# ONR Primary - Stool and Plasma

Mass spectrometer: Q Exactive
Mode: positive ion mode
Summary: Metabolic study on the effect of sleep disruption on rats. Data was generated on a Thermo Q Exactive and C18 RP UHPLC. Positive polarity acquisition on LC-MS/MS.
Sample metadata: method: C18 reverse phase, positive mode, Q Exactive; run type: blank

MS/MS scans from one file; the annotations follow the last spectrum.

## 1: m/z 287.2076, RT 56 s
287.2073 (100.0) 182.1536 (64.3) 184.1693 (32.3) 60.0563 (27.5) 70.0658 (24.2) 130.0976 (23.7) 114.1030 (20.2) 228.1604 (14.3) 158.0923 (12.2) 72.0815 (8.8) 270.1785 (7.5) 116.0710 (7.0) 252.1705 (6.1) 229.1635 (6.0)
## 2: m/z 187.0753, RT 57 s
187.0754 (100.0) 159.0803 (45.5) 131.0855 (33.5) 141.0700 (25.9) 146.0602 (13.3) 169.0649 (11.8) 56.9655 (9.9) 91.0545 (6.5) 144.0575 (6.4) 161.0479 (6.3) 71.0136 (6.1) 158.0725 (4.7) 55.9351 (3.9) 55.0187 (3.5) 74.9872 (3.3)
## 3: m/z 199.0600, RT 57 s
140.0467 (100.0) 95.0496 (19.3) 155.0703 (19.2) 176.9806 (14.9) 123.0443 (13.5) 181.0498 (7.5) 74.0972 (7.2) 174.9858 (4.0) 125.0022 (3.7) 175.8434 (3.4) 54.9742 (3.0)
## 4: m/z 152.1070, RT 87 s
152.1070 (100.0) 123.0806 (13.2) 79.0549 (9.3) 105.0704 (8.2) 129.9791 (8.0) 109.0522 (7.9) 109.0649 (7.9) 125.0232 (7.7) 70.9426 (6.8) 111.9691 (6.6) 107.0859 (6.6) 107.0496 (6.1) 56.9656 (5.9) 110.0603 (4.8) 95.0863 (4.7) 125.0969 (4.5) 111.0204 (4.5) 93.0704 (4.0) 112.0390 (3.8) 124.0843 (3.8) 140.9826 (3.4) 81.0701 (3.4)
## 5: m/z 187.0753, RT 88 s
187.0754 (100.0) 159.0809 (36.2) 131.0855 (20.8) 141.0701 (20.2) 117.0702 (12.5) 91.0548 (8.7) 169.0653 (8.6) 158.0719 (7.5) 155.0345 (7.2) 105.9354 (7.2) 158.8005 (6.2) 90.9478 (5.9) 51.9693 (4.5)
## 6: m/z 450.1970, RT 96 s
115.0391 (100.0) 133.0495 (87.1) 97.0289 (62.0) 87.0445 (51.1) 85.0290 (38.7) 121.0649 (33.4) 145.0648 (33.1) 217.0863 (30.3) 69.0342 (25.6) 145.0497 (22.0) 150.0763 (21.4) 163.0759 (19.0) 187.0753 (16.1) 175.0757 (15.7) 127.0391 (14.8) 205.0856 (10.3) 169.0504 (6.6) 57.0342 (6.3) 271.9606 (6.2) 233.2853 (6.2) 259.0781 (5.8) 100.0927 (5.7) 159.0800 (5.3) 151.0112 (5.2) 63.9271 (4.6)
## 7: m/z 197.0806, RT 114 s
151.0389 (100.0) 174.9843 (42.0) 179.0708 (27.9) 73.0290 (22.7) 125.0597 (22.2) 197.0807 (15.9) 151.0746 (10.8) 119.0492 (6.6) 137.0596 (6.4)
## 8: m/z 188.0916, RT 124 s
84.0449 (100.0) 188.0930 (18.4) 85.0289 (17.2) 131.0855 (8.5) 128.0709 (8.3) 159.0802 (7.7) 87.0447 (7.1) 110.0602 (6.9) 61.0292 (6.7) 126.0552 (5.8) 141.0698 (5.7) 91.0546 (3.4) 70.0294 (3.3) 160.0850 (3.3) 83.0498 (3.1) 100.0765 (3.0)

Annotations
1 (287.2076): Likely formula C13H26N4O3 ([M+H]+, ion C13H27N4O3+).
Peak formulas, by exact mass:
- 70.0658 = C4H8N+
- 72.0815 = C4H10N+
- 114.1030 = C5H12N3+
- 116.0710 = C5H10NO2+
- 130.0976 = C5H12N3O+
- 158.0923 = C6H12N3O2+
- 182.1536 = C11H20NO+
- 184.1693 = C11H22NO+
- 228.1604 = C12H22NO3+ (CH5N3 lost)
- 252.1705 = C13H22N3O2+ (H2O + NH3 lost)
- 287.2073 = precursor
2 (187.0753): The ion is C12H11O2+. (p = 1.00).
Peak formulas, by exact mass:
- 55.0187 = C3H3O+
- 71.0136 = C3H3O2+
- 91.0545 = C7H7+ (C5H4O2 lost)
- 131.0855 = C10H11+ (C2O2 lost)
- 141.0700 = C11H9+ (CH2O2 lost)
- 144.0575 = C10H8O+•
- 158.0725 = C11H10O+•
- 159.0803 = C11H11O+ (CO lost)
- 169.0649 = C12H9O+ (H2O lost)
- 187.0754 = precursor
3 (199.0600): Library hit: Syringic acid; C9H10O5; [M+H]+; COc1cc(C(=O)O)cc(OC)c1O.
Peak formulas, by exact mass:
- 95.0496 = C6H7O+
- 123.0443 = C7H7O2+ (C2H4O3 lost)
- 140.0467 = C7H8O3+•
- 155.0703 = C8H11O3+ (CO2 lost)
- 181.0498 = C9H9O4+ (H2O lost)
4 (152.1070): The ion is C9H14NO+. (p = 0.94).
Peak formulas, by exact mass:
- 79.0549 = C6H7+ (C3H7NO lost)
- 81.0701 = C6H9+ (C3H5NO lost)
- 93.0704 = C7H9+ (C2H5NO lost)
- 95.0863 = C7H11+ (C2H3NO lost)
- 105.0704 = C8H9+ (CH5NO lost)
- 107.0496 = C7H7O+ (C2H7N lost)
- 107.0859 = C8H11+ (CH3NO lost)
- 109.0522 = C6H7NO+•
- 109.0649 = C7H9O+ (C2H5N lost)
- 110.0603 = C6H8NO+ (C3H6 lost)
- 123.0806 = C8H11O+ (CH3N lost)
- 125.0969 = C8H13O+ (HCN lost)
- 152.1070 = precursor
5 (187.0753): The ion is C12H11O2+.
Peak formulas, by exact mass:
- 91.0548 = C7H7+ (C5H4O2 lost)
- 117.0702 = C9H9+ (C3H2O2 lost)
- 131.0855 = C10H11+ (C2O2 lost)
- 141.0701 = C11H9+ (CH2O2 lost)
- 158.0719 = C11H10O+•
- 159.0809 = C11H11O+ (CO lost)
- 169.0653 = C12H9O+ (H2O lost)
- 187.0754 = precursor
6 (450.1970): The ion is C19H32NO11+. (p = 1.00).
Peak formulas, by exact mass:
- 57.0342 = C3H5O+
- 69.0342 = C4H5O+
- 85.0290 = C4H5O2+
- 87.0445 = C4H7O2+
- 97.0289 = C5H5O2+
- 115.0391 = C5H7O3+
- 121.0649 = C8H9O+
- 127.0391 = C6H7O3+
- 133.0495 = C5H9O4+
- 145.0497 = C6H9O4+
- 145.0648 = C10H9O+
- 150.0763 = C5H12NO4+
- 159.0800 = C11H11O+
- 163.0759 = C10H11O2+
- 169.0504 = C8H9O4+
- 175.0757 = C11H11O2+
- 187.0753 = C12H11O2+
- 205.0856 = C12H13O3+
- 217.0863 = C13H13O3+
7 (197.0806): Likely formula C10H12O4 ([M+H]+, ion C10H13O4+).
Peak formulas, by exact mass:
- 73.0290 = C3H5O2+
- 119.0492 = C8H7O+ (C2H6O3 lost)
- 125.0597 = C7H9O2+ (C3H4O2 lost)
- 137.0596 = C8H9O2+ (C2H4O2 lost)
- 151.0389 = C8H7O3+ (C2H6O lost)
- 151.0746 = C9H11O2+ (CH2O2 lost)
- 179.0708 = C10H11O3+ (H2O lost)
- 197.0807 = precursor
Chance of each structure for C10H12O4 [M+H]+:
- 0.19 beta-Hydroxypropiovanillone, COc1cc(C(=O)CCO)ccc1O
- 0.81 something else
8 (188.0916): The ion is C8H14NO4+.
Peak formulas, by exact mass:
- 61.0292 = C2H5O2+
- 84.0449 = C4H6NO+
- 85.0289 = C4H5O2+
- 87.0447 = C4H7O2+
- 110.0602 = C6H8NO+ (C2H6O3 lost)
- 126.0552 = C6H8NO2+ (C2H6O2 lost)
- 128.0709 = C6H10NO2+ (C2H4O2 lost)
- 188.0930 = precursor
Chance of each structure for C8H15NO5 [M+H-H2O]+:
- 0.44 2-(Acetylamino)-2,6-Dideoxy-Alpha-Galactopyranose, CC(=O)NC1C(O)OC(C)C(O)C1O
- 0.05 N-(3,4,5-trihydroxy-6-methyloxan-2-yl)acetamide, CC(=O)NC1OC(C)C(O)C(O)C1O
- 0.51 something else
